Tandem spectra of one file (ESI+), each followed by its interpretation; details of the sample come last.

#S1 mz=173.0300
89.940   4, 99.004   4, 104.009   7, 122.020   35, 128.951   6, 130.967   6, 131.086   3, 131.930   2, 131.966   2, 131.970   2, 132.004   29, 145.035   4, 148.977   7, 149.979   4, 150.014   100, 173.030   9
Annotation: Unassigned. Retention time: 11.2 min.

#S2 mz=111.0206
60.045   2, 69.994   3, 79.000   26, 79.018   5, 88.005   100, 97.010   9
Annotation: No confident match or formula. Retention time: 11.3 min.

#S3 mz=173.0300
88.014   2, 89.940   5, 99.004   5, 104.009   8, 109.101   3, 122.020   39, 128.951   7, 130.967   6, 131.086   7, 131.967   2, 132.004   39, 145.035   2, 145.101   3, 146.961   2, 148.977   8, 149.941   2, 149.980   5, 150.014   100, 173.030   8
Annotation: No confident match or formula. Retention time: 11.4 min.

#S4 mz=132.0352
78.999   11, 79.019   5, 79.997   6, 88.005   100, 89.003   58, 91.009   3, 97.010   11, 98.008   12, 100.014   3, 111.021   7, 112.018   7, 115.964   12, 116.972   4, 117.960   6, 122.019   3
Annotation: Not annotated. Retention time: 11.4 min.

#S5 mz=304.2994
58.066   7 (C3H8N+), 91.055   24 (C7H7+), 190.873   1, 208.883   2, 212.237   21 (C14H30N+), 226.894   2, 280.868   1, 304.300   100 (C21H38N+ precursor)
Annotation: [M]+ of C21H38N: Benzododecinium, CCCCCCCCCCCC[N+](C)(C)Cc1ccccc1, or an isomer much like it. Retention time: 11.5 min.
Candidates for C21H38N [M]+, with the chance of each: Benzododecinium, CCCCCCCCCCCC[N+](C)(C)Cc1ccccc1: 95%; other: 5%

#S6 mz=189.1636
58.897   2, 69.045   4, 81.070   10 (C6H9+), 93.070   7 (C7H9+), 95.086   16 (C7H11+), 105.070   4 (C8H9+), 107.086   8 (C8H11+), 109.101   5 (C8H13+), 111.953   3, 119.086   10 (C9H11+), 119.957   3, 120.965   4, 121.101   2 (C9H13+), 121.973   9, 133.101   21 (C10H13+), 147.117   10 (C11H15+), 148.019   3, 161.133   12 (C12H17+), 189.164   100 (C14H21+ precursor)
Annotation: Ion formula C14H21+; adduct and structure open. Retention time: 11.5 min.

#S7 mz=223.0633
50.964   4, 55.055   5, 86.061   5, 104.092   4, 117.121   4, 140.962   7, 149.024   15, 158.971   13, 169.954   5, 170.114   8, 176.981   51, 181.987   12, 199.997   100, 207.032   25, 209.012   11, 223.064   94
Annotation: No confident match or formula. Retention time: 11.6 min.

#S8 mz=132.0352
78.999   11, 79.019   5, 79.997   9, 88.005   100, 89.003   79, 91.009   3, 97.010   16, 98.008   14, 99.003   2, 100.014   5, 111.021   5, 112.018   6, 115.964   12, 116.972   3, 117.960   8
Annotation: No annotation. Retention time: 11.6 min.

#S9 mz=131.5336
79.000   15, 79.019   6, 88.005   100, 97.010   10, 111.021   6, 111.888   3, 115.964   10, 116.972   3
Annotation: No confident match or formula. Retention time: 11.7 min.

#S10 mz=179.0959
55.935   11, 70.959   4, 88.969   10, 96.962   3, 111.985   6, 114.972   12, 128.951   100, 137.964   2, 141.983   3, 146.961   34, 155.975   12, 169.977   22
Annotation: No confident match or formula. Retention time: 11.8 min.

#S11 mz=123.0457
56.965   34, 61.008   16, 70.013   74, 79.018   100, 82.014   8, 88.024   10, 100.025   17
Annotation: No annotation. Retention time: 11.9 min.

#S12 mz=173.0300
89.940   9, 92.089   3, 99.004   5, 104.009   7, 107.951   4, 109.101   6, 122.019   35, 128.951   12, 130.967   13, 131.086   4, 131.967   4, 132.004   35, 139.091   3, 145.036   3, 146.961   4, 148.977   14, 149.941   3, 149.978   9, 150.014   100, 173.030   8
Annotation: No annotation. Retention time: 11.9 min.

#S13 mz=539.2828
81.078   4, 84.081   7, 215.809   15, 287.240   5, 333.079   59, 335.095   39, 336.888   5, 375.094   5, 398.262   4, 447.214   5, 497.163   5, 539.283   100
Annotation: No confident match or formula. Retention time: 12.0 min.

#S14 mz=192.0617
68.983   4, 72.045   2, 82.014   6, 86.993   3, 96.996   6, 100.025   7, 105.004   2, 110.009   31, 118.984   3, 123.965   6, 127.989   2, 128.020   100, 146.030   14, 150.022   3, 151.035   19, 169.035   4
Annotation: Unknown. Retention time: 12.1 min.

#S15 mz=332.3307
58.066   8 (C3H8N+), 91.055   25 (C7H7+), 240.269   21 (C16H34N+), 285.853   2, 308.869   2, 332.331   100 (C23H42N+ precursor)
Annotation: [M]+ of C23H42N: Benzyl-dimethyl-tetradecylammonium, CCCCCCCCCCCCCC[N+](C)(C)Cc1ccccc1, or an isomer much like it. Class: Benzene and substituted derivatives. Retention time: 12.3 min.
Candidates for C23H42N [M]+, with the chance of each: Benzyl-dimethyl-tetradecylammonium, CCCCCCCCCCCCCC[N+](C)(C)Cc1ccccc1: 96%; other: 4%

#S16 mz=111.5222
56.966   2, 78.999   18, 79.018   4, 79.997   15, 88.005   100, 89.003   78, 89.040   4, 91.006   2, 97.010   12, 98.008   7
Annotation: Unknown. Retention time: 12.3 min.

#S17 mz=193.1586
67.055   4 (C5H7+), 71.061   11, 81.070   9 (C6H9+), 83.050   9 (C5H7O+), 95.086   14 (C7H11+), 105.070   5 (C8H9+), 107.086   7 (C8H11+), 107.960   14, 109.065   5 (C7H9O+), 109.102   21 (C8H13+), 110.009   4, 111.010   10, 119.086   13 (C9H11+), 121.101   11 (C9H13+), 123.080   13 (C8H11O+), 128.019   12, 129.020   26, 133.101   16 (C10H13+), 135.117   35 (C10H15+), 137.096   14 (C9H13O+), 147.117   7 (C11H15+), 149.132   6 (C11H17+), 151.112   7 (C10H15O+), 151.148   11 (C11H19+), 151.949   4, 152.036   5, 175.148   21 (C13H19+), 193.159   100 (C13H21O+ precursor)
Annotation: Ion formula C13H21O+; adduct and structure open. Retention time: 12.4 min.
Candidates for C13H20O [M+H]+, with the chance of each: 5,5-dimethyl-3-(3-methylbut-3-enyl)cyclohex-2-en-1-one, C=C(C)CCC1=CC(=O)CC(C)(C)C1: 5%; beta-ionone, CC(=O)C=CC1=C(C)CCCC1(C)C: 5%; other: 90%

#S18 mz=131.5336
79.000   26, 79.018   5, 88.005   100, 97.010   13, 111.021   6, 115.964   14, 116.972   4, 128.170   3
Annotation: No annotation. Retention time: 12.4 min.

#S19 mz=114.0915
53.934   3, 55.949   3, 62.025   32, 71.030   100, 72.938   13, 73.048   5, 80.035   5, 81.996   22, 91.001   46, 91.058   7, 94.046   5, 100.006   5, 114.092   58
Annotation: Not annotated. Retention time: 12.4 min.

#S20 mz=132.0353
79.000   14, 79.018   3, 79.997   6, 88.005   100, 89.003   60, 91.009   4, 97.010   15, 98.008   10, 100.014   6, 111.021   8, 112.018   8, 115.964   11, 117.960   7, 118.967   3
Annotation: Unknown. Retention time: 12.5 min.

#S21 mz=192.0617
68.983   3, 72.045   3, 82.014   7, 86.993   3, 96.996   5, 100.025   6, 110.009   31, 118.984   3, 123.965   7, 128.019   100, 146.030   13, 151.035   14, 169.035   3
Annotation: Not annotated. Retention time: 12.5 min.

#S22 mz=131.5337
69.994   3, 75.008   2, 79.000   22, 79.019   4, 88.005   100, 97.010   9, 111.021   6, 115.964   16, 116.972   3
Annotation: No annotation. Retention time: 12.6 min.

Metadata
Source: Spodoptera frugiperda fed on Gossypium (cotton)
MS platform: Q Exactive
Preparation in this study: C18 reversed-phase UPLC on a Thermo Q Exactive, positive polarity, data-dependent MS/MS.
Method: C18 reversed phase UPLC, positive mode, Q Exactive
Material: larval faeces
Dataset: Massive Cotton pos gutcontent faeces
